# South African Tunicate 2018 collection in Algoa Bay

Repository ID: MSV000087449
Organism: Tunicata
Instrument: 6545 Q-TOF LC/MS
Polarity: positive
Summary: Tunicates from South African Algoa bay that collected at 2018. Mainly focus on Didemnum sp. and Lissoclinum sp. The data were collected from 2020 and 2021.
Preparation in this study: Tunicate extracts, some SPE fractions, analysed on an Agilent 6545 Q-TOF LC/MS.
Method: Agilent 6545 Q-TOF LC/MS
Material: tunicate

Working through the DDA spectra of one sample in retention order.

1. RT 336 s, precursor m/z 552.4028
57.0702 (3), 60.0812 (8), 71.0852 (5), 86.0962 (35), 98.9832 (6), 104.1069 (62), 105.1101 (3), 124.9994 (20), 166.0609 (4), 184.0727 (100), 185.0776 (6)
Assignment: Fragments are those of a lysophosphatidylcholine. Mass fits LPC 20:0, C28H58NO7P, as [M+H]+.

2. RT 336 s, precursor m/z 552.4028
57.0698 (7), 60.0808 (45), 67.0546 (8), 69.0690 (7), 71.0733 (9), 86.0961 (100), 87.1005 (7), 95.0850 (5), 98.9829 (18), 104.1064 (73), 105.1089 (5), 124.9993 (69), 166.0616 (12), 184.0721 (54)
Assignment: [M+H]+ of LPC 20:0, C28H58NO7P (rule-based lipid annotation).

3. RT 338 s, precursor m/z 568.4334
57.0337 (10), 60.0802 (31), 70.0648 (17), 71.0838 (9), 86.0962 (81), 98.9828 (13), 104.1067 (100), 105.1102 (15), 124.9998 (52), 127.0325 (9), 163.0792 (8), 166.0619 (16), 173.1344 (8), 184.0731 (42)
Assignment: Ion formula C29H63NO7P+; adduct and structure open.

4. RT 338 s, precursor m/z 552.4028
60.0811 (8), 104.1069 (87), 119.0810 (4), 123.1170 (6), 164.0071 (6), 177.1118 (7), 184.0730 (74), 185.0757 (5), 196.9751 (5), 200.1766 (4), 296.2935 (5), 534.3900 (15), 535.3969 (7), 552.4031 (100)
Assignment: Fragments are those of a lysophosphatidylcholine. Mass fits LPC 20:0, C28H58NO7P, as [M+H]+.

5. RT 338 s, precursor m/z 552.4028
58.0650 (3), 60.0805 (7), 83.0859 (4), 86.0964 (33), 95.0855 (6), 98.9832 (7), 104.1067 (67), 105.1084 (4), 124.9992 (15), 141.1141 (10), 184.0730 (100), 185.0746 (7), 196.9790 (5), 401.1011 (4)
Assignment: Fragments are those of a lysophosphatidylcholine. Mass fits LPC 20:0, C28H58NO7P, as [M+H]+.

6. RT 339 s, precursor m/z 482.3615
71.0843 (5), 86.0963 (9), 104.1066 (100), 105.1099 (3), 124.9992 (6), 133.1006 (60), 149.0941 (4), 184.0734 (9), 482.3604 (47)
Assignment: Tentative: LPC O-16:0 (C24H52NO6P, [M+H]+).

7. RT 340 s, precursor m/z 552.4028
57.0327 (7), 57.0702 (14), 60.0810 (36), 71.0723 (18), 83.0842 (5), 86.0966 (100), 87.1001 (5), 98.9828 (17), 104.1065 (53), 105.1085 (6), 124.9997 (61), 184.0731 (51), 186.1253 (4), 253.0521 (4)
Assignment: Lipid: LPC 20:0 (C28H58NO7P, [M+H]+).

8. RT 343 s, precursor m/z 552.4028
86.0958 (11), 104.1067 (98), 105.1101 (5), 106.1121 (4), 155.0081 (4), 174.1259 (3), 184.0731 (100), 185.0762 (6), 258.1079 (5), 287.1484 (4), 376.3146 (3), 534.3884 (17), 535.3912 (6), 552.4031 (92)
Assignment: Fragments are those of a lysophosphatidylcholine. Mass fits LPC 20:0, C28H58NO7P, as [M+H]+.

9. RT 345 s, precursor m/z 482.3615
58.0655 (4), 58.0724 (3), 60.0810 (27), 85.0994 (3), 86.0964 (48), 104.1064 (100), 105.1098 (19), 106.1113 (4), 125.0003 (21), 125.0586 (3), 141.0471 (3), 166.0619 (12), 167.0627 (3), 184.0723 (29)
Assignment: [M+H]+ of C24H52NO6P. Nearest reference: LPC O-16:0; the fit is partial.

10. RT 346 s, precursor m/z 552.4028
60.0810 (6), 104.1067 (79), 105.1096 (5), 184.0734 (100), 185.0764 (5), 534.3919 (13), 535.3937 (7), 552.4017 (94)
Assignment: lysophosphatidylcholine; LPC 20:0; C28H58NO7P; [M+H]+. Branching and the place of the chain on the backbone are not determined.

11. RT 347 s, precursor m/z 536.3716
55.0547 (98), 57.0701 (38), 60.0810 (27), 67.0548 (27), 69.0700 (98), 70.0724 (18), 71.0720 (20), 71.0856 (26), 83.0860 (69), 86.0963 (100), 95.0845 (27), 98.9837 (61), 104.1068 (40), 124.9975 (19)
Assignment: Ion formula C27H55NO7P+; adduct and structure open. Class: Glycerophospholipids.
Chance of each structure for C27H54NO7P [M+H]+: CCCCCCC1CC1CCCCCCCCCC(=O)OCC(O)COP(=O)([O-])OCC[N+](C)(C)C, p=13%; none of these, p=87%

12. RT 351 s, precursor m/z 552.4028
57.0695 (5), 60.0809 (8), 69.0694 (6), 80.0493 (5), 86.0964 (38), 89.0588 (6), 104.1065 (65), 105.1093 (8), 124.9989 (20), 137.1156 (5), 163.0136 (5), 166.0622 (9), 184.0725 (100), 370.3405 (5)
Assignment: lysophosphatidylcholine; LPC 20:0; C28H58NO7P; [M+H]+.

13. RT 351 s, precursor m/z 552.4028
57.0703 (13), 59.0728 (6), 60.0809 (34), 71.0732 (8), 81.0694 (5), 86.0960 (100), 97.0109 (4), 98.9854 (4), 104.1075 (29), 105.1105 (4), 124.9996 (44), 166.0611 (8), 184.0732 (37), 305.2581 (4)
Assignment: lysophosphatidylcholine; LPC 20:0; C28H58NO7P; [M+H]+. The spectrum gives chain length, not branching or attachment site.

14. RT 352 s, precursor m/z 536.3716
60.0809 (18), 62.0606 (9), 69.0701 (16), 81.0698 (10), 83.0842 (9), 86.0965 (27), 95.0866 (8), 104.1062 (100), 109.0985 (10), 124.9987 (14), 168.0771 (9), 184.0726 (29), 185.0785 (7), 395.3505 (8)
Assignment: Ion formula C27H55NO7P+; adduct and structure open.

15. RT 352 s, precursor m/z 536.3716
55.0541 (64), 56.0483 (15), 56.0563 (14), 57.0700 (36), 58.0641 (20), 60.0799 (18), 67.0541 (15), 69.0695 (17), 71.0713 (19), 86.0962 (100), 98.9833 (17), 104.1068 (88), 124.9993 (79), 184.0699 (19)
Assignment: Lipid LPC 19:1 (C27H54NO7P, [M+H]+); chains and positions are not fixed.

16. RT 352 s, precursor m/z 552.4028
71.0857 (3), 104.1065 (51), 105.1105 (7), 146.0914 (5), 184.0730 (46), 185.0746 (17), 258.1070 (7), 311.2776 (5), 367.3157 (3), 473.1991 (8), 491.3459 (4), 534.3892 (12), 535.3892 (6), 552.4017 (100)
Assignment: Level 3: LPC 20:0 | C28H58NO7P | [M+H]+. Branching and the place of the chain on the backbone are not determined.

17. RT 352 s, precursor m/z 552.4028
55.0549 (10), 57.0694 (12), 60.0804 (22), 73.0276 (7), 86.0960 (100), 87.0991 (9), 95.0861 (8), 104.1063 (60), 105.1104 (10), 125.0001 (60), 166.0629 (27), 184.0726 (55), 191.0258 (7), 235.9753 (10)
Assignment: Lipid: LPC 20:0 (C28H58NO7P, [M+H]+).

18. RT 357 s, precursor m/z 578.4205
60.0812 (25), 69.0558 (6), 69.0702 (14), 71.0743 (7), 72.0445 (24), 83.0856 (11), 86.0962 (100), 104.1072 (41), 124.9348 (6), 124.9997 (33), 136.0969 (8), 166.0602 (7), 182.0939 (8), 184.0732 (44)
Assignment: [M+H]+ of LPC 22:1, C30H60NO7P (rule-based lipid annotation).

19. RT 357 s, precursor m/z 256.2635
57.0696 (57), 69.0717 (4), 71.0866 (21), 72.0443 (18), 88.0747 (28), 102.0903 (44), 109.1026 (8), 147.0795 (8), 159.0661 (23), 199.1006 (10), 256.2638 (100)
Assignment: C16H34NO+; most likely C16H33NO as [M+H]+. No structure assigned.
Chance of each structure for C16H33NO [M+H]+: Palmitamide, CCCCCCCCCCCCCCCC(N)=O, p=30%; 4-Dodecylmorpholine, CCCCCCCCCCCCN1CCOCC1, p=10%; N-undecylpentanamide, CCCCCCCCCCCNC(=O)CCCC, p=4%; none of these, p=56%

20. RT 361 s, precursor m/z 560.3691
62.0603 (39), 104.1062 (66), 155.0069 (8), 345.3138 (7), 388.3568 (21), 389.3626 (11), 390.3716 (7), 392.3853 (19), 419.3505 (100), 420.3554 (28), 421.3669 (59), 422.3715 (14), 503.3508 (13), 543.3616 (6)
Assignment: [M+H]+ of LPE 24:3, C29H54NO7P (rule-based lipid annotation). Double-bond position and branching are not determined.

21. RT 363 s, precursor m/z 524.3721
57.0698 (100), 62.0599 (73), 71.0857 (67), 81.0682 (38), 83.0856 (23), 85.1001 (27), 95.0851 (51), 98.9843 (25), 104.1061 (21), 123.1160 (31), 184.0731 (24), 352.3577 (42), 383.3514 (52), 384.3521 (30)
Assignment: Ion formula C26H55NO7P+; adduct and structure open. Class: Glycerophospholipids.

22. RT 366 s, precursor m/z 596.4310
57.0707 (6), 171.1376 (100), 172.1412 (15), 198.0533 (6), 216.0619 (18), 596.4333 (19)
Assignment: Unknown.

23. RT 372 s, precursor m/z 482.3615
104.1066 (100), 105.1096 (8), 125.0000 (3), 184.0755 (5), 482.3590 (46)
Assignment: C24H52NO6P, seen as [M+H]+: LPC O-16:0. The spectrum gives chain length, not branching or attachment site.

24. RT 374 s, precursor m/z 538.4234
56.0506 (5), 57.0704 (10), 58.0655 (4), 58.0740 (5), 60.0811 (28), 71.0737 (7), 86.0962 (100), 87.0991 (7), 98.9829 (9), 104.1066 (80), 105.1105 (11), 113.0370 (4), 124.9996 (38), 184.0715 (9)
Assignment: Ion formula C28H61NO6P+; adduct and structure open.

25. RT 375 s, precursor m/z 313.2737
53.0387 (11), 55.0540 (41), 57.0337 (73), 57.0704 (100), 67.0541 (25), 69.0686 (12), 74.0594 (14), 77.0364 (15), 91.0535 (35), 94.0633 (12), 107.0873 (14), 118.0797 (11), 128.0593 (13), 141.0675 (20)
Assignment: Ion formula C19H37O3+; adduct and structure open.
Chance of each structure for C19H36O3 [M+H]+: Glycidyl Palmitate, CCCCCCCCCCCCCCCC(=O)OCC1CO1, p=9%; none of these, p=91%

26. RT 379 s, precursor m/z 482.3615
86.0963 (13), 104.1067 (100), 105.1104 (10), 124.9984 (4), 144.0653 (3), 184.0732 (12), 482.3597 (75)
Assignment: [M+H]+ of LPC O-16:0, C24H52NO6P; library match, given at the level the spectrum supports.

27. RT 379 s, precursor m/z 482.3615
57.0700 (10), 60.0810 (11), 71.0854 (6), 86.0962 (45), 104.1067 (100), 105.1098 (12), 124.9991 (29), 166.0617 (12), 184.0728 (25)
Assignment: LPC O-16:0, C24H52NO6P, [M+H]+ (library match).

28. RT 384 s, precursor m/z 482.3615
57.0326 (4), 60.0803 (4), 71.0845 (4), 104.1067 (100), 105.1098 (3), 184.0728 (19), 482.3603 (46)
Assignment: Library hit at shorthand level: LPC O-16:0 | C24H52NO6P | [M+H]+.

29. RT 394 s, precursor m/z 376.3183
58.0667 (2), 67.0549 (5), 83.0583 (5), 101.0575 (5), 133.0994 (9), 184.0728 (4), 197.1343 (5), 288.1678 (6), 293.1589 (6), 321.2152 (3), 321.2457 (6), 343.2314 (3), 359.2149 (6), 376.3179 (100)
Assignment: Not annotated.

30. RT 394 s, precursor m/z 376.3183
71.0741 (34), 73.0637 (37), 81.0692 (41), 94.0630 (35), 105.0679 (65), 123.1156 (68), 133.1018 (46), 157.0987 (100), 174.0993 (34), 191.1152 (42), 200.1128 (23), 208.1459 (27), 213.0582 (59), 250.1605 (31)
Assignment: Ion formula C22H43NNaO2+; adduct and structure open. Another ion of the same compound would help confirm this.

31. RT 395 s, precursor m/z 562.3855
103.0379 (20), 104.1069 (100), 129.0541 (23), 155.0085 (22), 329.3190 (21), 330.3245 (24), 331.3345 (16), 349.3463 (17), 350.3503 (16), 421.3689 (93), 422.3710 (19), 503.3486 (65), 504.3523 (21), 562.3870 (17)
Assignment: Best ion formula, uncertain: C29H57NO7P+.

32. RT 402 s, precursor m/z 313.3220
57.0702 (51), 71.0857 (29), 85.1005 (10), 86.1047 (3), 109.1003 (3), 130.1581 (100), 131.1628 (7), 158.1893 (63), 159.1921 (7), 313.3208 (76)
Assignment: Ion formula C19H41N2O+; adduct and structure open.

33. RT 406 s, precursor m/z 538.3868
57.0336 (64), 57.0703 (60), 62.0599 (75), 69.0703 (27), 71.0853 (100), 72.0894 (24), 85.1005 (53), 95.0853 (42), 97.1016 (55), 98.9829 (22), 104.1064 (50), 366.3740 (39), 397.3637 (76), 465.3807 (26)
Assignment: Ion formula C27H57NO7P+; adduct and structure open.
